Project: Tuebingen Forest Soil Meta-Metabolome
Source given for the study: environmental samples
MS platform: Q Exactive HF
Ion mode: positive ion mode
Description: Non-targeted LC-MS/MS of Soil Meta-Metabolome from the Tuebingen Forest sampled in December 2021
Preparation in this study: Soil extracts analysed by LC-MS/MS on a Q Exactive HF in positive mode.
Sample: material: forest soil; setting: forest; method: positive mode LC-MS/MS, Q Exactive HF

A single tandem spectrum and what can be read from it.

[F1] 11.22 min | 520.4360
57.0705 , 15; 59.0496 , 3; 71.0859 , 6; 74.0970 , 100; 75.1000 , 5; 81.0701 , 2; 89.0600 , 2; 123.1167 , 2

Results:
F1 (520.4360): Tentative composition C32H58NO4+.
Assigned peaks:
  m/z 74.0970 C4H12N+
  m/z 71.0859 C5H11+
  m/z 57.0705 C4H9+
